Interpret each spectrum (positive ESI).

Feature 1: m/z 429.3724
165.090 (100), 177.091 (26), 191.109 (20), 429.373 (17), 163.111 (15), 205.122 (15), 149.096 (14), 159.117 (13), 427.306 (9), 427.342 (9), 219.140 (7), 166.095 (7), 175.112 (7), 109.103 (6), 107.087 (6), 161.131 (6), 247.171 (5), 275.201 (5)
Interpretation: Composition C29H49O2+; not identified further. Estimated probability 0.98. Eluted at 618 s.
Structure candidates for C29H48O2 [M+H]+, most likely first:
  Cc1c(C)c2c(c(C)c1O)CCC(C)(C=CCC(C)CCCC(C)CCCC(C)C)O2: 0.26
  other: 0.74
Annotated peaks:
  429.373 C29H49O2+ precursor
  275.201 C18H27O2+
  247.171 C16H23O2+
  219.140 C14H19O2+
  205.122 C13H17O2+
  191.109 C12H15O2+
  177.091 C11H13O2+
  175.112 C12H15O+
  165.090 C10H13O2+
  163.111 C11H15O+
  161.131 C12H17+
  159.117 C12H15+
  149.096 C10H13O+
  109.103 C8H13+
  107.087 C8H11+

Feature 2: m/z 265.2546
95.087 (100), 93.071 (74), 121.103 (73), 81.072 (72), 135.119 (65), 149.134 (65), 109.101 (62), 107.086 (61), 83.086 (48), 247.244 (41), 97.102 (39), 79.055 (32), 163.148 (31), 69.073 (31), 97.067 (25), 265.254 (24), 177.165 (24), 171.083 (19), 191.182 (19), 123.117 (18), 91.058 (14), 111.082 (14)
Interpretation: The ion is best explained as C18H33O+. Eluted at 431 s.
Annotated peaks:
  265.254 C18H33O+ precursor
  247.244 C18H31+
  191.182 C14H23+
  177.165 C13H21+
  163.148 C12H19+
  149.134 C11H17+
  135.119 C10H15+
  123.117 C9H15+
  121.103 C9H13+
  111.082 C7H11O+
  109.101 C8H13+
  107.086 C8H11+
  97.102 C7H13+
  95.087 C7H11+
  93.071 C7H9+
  83.086 C6H11+
  81.072 C6H9+
  79.055 C6H7+

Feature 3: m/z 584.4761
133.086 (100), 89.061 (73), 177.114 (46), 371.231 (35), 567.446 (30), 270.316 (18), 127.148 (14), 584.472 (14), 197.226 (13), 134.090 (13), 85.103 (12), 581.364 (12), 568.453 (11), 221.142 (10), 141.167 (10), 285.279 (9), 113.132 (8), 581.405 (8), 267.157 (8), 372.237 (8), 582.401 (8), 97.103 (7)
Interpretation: Ion C30H66NO9+, likely [M+NH4]+ of C30H62O9; structure open. Estimated probability 0.95. Eluted at 472 s.
Structure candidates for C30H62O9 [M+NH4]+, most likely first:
  CCCCCCCCCCCCCCOCCOCCOCCOCCOCCOCCOCCOCCO: 0.49
  other: 0.51
Annotated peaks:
  584.472 C30H66NO9+ precursor
  567.446 C30H63O9+
  371.231 C16H35O9+
  285.279 C18H37O2+
  270.316 C18H40N+
  197.226 C14H29+
  177.114 C8H17O4+
  133.086 C6H13O3+
  127.148 C9H19+
  113.132 C8H17+
  89.061 C4H9O2+
  85.103 C6H13+

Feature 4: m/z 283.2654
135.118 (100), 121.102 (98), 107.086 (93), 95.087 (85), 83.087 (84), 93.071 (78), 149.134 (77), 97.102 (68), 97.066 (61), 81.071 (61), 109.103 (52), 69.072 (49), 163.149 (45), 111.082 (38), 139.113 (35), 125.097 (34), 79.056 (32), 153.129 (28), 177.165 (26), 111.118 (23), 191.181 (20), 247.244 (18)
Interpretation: Composition C18H35O2+; not identified further. Estimated probability 1.00. Eluted at 430 s.
Annotated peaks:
  247.244 C18H31+
  153.129 C10H17O+
  149.134 C11H17+
  139.113 C9H15O+
  135.118 C10H15+
  125.097 C8H13O+
  121.102 C9H13+
  111.118 C8H15+
  111.082 C7H11O+
  109.103 C8H13+
  107.086 C8H11+
  97.102 C7H13+
  97.066 C6H9O+
  95.087 C7H11+
  93.071 C7H9+
  83.087 C6H11+
  81.071 C6H9+
  79.056 C6H7+
  69.072 C5H9+

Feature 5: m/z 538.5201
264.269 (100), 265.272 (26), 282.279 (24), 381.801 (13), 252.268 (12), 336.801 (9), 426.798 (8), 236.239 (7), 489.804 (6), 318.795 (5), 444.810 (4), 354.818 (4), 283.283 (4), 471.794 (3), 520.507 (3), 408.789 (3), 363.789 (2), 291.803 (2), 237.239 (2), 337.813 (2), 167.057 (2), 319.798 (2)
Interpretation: Level 3: Cer 18:1;O2/16:0 | C34H67NO3 | [M+H]+. Eluted at 651 s.
Annotated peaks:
  282.279 C18H36NO+
  264.269 C18H34N+
  252.268 C17H34N+
  236.239 C16H30N+

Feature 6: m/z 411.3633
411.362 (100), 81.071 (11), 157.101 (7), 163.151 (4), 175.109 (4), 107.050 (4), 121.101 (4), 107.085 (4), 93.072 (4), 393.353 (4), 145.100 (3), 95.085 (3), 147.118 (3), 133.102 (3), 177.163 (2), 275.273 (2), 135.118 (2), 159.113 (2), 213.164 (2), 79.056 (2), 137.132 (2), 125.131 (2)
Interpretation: Composition C29H47O+; not identified further. Estimated probability 0.98. Eluted at 640 s.
Structure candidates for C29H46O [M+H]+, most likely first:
  CCC(CCC(C)C1CCC2C3CC=C4CC(=O)C=CC4(C)C3CCC12C)C(C)C: 0.12
  Stigmasta-3,5-dien-7-one, CCC(CCC(C)C1CCC2C3C(=O)C=C4C=CCCC4(C)C3CCC12C)C(C)C: 0.12
  2,4-Methylene cholesterol, C=C1CC2(C)C(=CCC3C2CCC2(C)C(C(C)CCCC(C)C)CCC32)C(=C)C1O: 0.04
  CCC(CCC(C)C1CCC2C3CC(=O)C4=CC=CCC4(C)C3CCC12C)C(C)C: 0.03
  other: 0.69
Annotated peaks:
  411.362 C29H47O+ precursor
  393.353 C29H45+
  275.273 C20H35+
  213.164 C16H21+
  177.163 C13H21+
  157.101 C12H13+
  147.118 C11H15+
  145.100 C11H13+
  137.132 C10H17+
  135.118 C10H15+
  133.102 C10H13+
  121.101 C9H13+
  107.085 C8H11+
  107.050 C7H7O+
  95.085 C7H11+
  93.072 C7H9+
  81.071 C6H9+
  79.056 C6H7+

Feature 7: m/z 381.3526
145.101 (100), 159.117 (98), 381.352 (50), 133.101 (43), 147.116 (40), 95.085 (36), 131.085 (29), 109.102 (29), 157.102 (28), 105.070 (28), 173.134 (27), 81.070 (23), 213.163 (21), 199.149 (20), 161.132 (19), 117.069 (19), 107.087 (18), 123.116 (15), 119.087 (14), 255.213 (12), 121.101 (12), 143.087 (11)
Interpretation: Composition C28H45+; not identified further. Class: Steroids and steroid derivatives. Estimated probability 0.97. Eluted at 539 s.
Annotated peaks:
  381.352 C28H45+ precursor
  255.213 C19H27+
  213.163 C16H21+
  199.149 C15H19+
  173.134 C13H17+
  161.132 C12H17+
  159.117 C12H15+
  157.102 C12H13+
  147.116 C11H15+
  145.101 C11H13+
  143.087 C11H11+
  133.101 C10H13+
  131.085 C10H11+
  121.101 C9H13+
  119.087 C9H11+
  117.069 C9H9+
  109.102 C8H13+
  107.087 C8H11+
  105.070 C8H9+
  95.085 C7H11+
  81.070 C6H9+

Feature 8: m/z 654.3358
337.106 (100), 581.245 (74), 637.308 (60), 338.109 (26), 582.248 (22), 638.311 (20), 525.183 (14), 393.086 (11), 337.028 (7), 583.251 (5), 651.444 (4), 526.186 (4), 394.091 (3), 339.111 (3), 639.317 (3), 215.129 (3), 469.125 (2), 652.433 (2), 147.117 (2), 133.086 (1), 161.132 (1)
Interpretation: Unknown. Eluted at 497 s.

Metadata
Source: Homo sapiens
Mass spectrometer: maXis
Preparation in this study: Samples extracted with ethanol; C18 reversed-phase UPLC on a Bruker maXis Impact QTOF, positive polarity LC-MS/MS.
Clinical group: healthy late preterm infant
Method: C18 RP-UPLC maXis Impact positive mode
Material: feces
Keywords: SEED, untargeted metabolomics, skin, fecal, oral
